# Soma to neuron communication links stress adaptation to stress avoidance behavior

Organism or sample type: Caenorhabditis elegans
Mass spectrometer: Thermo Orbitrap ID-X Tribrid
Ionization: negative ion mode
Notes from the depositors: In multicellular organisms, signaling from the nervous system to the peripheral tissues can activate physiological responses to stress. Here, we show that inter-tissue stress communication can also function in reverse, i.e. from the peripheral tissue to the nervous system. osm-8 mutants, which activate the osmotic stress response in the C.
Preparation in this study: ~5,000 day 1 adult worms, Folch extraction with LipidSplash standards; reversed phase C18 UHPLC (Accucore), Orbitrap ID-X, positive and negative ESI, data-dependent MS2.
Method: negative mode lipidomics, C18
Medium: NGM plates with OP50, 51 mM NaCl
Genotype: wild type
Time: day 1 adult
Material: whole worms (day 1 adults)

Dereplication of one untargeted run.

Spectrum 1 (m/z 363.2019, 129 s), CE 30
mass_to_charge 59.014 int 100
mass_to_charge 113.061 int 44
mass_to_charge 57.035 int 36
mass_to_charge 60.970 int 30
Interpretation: Composition C17H31O8-; not identified further.
Peaks:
- m/z 57.035 C3H5O-
- m/z 59.014 C2H3O2-
- m/z 113.061 C6H9O2-

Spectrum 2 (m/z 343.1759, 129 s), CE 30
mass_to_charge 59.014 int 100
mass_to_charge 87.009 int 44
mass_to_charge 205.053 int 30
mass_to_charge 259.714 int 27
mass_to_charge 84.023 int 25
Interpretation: Composition C17H27O7-; not identified further.
Peaks:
- m/z 59.014 C2H3O2-
- m/z 87.009 C3H3O3-

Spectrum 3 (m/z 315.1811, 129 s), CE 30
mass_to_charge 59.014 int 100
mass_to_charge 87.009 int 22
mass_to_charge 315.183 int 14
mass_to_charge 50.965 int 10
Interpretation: Composition C16H27O6-; not identified further.
Peaks:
- m/z 59.014 C2H3O2-
- m/z 87.009 C3H3O3-
- m/z 315.183 precursor

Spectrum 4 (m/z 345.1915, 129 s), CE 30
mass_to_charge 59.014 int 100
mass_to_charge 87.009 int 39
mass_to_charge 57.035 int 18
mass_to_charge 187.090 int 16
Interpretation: Composition C17H29O7-; not identified further.
Peaks:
- m/z 57.035 C3H5O-
- m/z 59.014 C2H3O2-
- m/z 87.009 C3H3O3-

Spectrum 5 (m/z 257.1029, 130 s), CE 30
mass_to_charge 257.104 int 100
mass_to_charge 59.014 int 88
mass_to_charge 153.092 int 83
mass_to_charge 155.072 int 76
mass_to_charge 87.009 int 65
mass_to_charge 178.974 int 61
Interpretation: Composition C12H17O6-; not identified further.
Peaks:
- m/z 59.014 C2H3O2-
- m/z 87.009 C3H3O3-
- m/z 153.092 C9H13O2-
- m/z 155.072 C8H11O3-
- m/z 257.104 precursor

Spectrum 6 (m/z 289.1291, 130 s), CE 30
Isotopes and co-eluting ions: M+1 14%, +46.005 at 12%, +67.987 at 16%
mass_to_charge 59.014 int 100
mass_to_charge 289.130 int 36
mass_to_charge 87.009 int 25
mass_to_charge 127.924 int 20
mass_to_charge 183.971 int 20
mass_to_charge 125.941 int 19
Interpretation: Composition C13H21O7-; not identified further.
Peaks:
- m/z 59.014 C2H3O2-
- m/z 87.009 C3H3O3-
- m/z 289.130 precursor

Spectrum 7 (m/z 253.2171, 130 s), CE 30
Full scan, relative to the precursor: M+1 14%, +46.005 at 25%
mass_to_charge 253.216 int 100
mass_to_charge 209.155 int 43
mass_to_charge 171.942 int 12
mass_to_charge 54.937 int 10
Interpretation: Composition C16H29O2-; not identified further.
Peaks:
- m/z 209.155 C13H21O2- (loss of C3H8)
- m/z 253.216 precursor

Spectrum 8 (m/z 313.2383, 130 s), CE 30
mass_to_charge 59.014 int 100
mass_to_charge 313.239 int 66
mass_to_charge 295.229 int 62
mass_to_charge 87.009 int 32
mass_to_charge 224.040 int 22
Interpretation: Composition C18H33O4-; not identified further.
Peaks:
- m/z 59.014 C2H3O2-
- m/z 87.009 C3H3O3-
- m/z 313.239 precursor

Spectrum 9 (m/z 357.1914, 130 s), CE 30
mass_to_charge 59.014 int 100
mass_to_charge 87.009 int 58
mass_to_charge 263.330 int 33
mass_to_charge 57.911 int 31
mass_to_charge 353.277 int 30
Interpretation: Composition C18H29O7-; not identified further.
Peaks:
- m/z 59.014 C2H3O2-
- m/z 87.009 C3H3O3-

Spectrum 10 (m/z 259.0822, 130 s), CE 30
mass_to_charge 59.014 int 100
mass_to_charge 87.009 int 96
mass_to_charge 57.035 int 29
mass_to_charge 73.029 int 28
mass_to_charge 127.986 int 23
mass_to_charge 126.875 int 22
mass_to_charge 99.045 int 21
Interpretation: Composition C11H15O7-; not identified further.
Peaks:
- m/z 57.035 C3H5O-
- m/z 59.014 C2H3O2-
- m/z 73.029 C3H5O2-
- m/z 87.009 C3H3O3-
- m/z 99.045 C5H7O2-

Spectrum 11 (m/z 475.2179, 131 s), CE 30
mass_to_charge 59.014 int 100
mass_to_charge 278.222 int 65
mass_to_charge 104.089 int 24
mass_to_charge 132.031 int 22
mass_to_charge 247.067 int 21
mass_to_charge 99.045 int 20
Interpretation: Composition C22H35O11-; not identified further. Another ion of the same compound would help confirm this.
Peaks:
- m/z 59.014 C2H3O2-
- m/z 99.045 C5H7O2-
- m/z 247.067 C6H15O10-

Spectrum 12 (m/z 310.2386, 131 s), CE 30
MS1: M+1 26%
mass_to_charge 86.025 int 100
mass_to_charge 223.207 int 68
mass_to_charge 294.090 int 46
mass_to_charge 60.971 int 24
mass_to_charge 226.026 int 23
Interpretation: Composition C18H32NO3-; not identified further. Another ion of the same compound would help confirm this.
Peaks:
- m/z 86.025 C3H4NO2-
- m/z 223.207 C15H27O- (loss of C3H5NO2)

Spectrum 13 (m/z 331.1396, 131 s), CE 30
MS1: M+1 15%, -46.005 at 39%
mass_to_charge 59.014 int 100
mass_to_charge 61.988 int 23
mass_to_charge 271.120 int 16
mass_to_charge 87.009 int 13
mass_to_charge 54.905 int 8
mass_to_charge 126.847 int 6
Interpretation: Composition C15H23O8-; not identified further.
Peaks:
- m/z 59.014 C2H3O2-
- m/z 87.009 C3H3O3-

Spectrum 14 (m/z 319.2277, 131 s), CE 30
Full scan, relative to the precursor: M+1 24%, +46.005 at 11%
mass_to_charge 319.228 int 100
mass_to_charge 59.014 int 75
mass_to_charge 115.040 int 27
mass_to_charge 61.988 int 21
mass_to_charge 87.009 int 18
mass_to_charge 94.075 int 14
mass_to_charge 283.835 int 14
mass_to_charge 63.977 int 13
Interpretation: Composition C20H31O3-; not identified further.
Peaks:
- m/z 59.014 C2H3O2-
- m/z 87.009 C3H3O3-
- m/z 115.040 C5H7O3-
- m/z 319.228 precursor

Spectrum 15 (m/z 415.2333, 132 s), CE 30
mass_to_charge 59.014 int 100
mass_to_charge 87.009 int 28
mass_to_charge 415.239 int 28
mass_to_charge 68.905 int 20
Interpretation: Composition C21H35O8-; not identified further.
Peaks:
- m/z 59.014 C2H3O2-
- m/z 87.009 C3H3O3-
- m/z 415.239 precursor

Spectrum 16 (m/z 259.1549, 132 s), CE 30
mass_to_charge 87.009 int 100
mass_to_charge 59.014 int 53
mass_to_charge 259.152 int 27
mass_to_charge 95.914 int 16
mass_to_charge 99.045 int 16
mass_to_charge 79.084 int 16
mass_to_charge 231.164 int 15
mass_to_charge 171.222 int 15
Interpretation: Composition C13H23O5-; not identified further.
Peaks:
- m/z 59.014 C2H3O2-
- m/z 87.009 C3H3O3-
- m/z 99.045 C5H7O2-
- m/z 259.152 precursor

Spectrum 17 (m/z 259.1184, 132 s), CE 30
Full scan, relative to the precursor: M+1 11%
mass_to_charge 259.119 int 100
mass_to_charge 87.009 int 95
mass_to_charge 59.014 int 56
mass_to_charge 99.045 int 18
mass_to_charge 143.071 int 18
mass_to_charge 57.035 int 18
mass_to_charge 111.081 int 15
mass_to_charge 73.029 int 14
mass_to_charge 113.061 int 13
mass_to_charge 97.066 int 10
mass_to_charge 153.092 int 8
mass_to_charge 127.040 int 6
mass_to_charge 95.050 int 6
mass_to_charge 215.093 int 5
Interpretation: Composition C12H19O6-; not identified further.
Peaks:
- m/z 57.035 C3H5O-
- m/z 59.014 C2H3O2-
- m/z 73.029 C3H5O2-
- m/z 87.009 C3H3O3-
- m/z 95.050 C6H7O-
- m/z 97.066 C6H9O-
- m/z 99.045 C5H7O2-
- m/z 111.081 C7H11O-
- m/z 113.061 C6H9O2-
- m/z 127.040 C6H7O3-
- m/z 143.071 C7H11O3-
- m/z 153.092 C9H13O2-
- m/z 215.093 C10H15O5- (loss of C2H4O)
- m/z 259.119 precursor

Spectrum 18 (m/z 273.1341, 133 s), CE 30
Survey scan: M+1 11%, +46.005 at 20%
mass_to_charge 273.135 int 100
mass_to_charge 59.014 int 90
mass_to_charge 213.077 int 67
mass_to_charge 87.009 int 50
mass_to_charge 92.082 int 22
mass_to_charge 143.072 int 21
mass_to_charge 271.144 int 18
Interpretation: Composition C13H21O6-; not identified further.
Peaks:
- m/z 59.014 C2H3O2-
- m/z 87.009 C3H3O3-
- m/z 143.072 C7H11O3-
- m/z 213.077 C10H13O5- (loss of C3H8O)
- m/z 273.135 precursor

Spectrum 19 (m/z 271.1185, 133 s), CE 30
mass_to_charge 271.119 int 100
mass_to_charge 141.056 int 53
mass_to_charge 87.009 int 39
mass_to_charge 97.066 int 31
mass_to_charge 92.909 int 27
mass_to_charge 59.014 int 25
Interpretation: Composition C13H19O6-; not identified further.
Peaks:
- m/z 59.014 C2H3O2-
- m/z 87.009 C3H3O3-
- m/z 97.066 C6H9O-
- m/z 141.056 C7H9O3-
- m/z 271.119 precursor

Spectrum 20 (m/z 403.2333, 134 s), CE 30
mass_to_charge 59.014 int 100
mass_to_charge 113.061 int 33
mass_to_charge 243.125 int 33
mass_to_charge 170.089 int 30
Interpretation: Composition C20H35O8-; not identified further.
Peaks:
- m/z 59.014 C2H3O2-
- m/z 113.061 C6H9O2-

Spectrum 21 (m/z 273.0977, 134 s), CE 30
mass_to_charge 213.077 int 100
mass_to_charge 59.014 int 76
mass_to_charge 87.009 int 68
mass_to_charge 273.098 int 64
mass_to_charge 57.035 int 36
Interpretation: Composition C12H17O7-; not identified further.
Peaks:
- m/z 57.035 C3H5O-
- m/z 59.014 C2H3O2-
- m/z 87.009 C3H3O3-
- m/z 213.077 C10H13O5- (loss of C2H4O2)
- m/z 273.098 precursor

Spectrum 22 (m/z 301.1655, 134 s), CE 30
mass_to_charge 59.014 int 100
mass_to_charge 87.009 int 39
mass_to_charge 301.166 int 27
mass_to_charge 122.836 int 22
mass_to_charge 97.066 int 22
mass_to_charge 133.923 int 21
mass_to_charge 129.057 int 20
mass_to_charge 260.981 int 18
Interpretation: Composition C15H25O6-; not identified further.
Peaks:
- m/z 59.014 C2H3O2-
- m/z 87.009 C3H3O3-
- m/z 97.066 C6H9O-
- m/z 301.166 precursor

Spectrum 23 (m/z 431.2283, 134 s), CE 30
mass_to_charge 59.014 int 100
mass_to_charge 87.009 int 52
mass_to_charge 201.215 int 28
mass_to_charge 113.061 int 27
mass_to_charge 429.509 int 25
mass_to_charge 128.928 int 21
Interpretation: Composition C21H35O9-; not identified further.
Peaks:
- m/z 59.014 C2H3O2-
- m/z 87.009 C3H3O3-
- m/z 113.061 C6H9O2-

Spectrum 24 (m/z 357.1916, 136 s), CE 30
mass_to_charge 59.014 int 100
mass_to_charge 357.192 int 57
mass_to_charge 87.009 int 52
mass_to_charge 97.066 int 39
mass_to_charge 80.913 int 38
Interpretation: Composition C18H29O7-; not identified further.
Peaks:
- m/z 59.014 C2H3O2-
- m/z 87.009 C3H3O3-
- m/z 97.066 C6H9O-
- m/z 357.192 precursor

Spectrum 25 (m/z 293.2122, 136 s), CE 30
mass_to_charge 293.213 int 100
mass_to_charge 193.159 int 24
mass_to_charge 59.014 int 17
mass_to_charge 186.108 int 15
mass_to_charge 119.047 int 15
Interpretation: Composition C18H29O3-; not identified further.
Peaks:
- m/z 59.014 C2H3O2-
- m/z 193.159 C13H21O-
- m/z 293.213 precursor

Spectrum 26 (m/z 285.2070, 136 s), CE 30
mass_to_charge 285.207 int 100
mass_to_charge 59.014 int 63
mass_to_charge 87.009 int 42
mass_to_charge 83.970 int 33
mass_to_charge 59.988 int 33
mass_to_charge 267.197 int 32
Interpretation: Composition C16H29O4-; not identified further.
Peaks:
- m/z 59.014 C2H3O2-
- m/z 87.009 C3H3O3-
- m/z 267.197 C16H27O3- (loss of H2O)
- m/z 285.207 precursor

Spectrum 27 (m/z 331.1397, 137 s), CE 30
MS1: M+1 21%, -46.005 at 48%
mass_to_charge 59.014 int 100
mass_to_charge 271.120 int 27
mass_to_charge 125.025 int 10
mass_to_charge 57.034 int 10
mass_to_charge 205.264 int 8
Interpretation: Composition C15H23O8-; not identified further.
Peaks:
- m/z 57.034 C3H5O-
- m/z 59.014 C2H3O2-
- m/z 125.025 C6H5O3-

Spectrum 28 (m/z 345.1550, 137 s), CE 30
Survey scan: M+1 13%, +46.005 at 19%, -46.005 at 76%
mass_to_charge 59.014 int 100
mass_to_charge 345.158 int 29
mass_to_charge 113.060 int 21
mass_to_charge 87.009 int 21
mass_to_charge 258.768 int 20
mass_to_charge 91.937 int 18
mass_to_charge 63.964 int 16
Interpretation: Composition C16H25O8-; not identified further.
Peaks:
- m/z 59.014 C2H3O2-
- m/z 87.009 C3H3O3-
- m/z 113.060 C6H9O2-
- m/z 345.158 precursor

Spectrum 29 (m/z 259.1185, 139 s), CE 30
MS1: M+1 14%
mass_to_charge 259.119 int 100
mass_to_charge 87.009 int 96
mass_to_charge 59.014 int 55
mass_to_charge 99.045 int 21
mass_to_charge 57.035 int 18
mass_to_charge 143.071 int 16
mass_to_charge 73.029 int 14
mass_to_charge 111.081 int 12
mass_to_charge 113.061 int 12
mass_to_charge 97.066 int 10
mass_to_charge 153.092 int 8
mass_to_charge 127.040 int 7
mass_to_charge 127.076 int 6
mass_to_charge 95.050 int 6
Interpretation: Composition C12H19O6-; not identified further.
Peaks:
- m/z 57.035 C3H5O-
- m/z 59.014 C2H3O2-
- m/z 73.029 C3H5O2-
- m/z 87.009 C3H3O3-
- m/z 95.050 C6H7O-
- m/z 97.066 C6H9O-
- m/z 99.045 C5H7O2-
- m/z 111.081 C7H11O-
- m/z 113.061 C6H9O2-
- m/z 127.040 C6H7O3-
- m/z 127.076 C7H11O2-
- m/z 143.071 C7H11O3-
- m/z 153.092 C9H13O2-
- m/z 259.119 precursor

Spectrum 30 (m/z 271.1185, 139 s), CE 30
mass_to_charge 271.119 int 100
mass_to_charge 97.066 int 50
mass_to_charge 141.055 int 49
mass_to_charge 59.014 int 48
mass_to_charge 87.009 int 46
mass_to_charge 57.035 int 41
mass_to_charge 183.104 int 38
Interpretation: Composition C13H19O6-; not identified further.
Peaks:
- m/z 57.035 C3H5O-
- m/z 59.014 C2H3O2-
- m/z 87.009 C3H3O3-
- m/z 97.066 C6H9O-
- m/z 141.055 C7H9O3-
- m/z 271.119 precursor

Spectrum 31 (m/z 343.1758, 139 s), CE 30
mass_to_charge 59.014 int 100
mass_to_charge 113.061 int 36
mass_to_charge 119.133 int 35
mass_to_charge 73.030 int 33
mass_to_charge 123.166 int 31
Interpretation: Composition C17H27O7-; not identified further.
Peaks:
- m/z 59.014 C2H3O2-
- m/z 73.030 C3H5O2-
- m/z 113.061 C6H9O2-

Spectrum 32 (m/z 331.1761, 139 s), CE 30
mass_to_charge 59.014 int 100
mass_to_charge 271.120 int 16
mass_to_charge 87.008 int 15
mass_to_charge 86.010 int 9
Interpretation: Composition C16H27O7-; not identified further.
Peaks:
- m/z 59.014 C2H3O2-
- m/z 87.008 C3H3O3-

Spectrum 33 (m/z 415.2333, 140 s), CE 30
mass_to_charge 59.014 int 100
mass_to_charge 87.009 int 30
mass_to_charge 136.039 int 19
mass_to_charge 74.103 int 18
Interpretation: Composition C21H35O8-; not identified further.
Peaks:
- m/z 59.014 C2H3O2-
- m/z 87.009 C3H3O3-
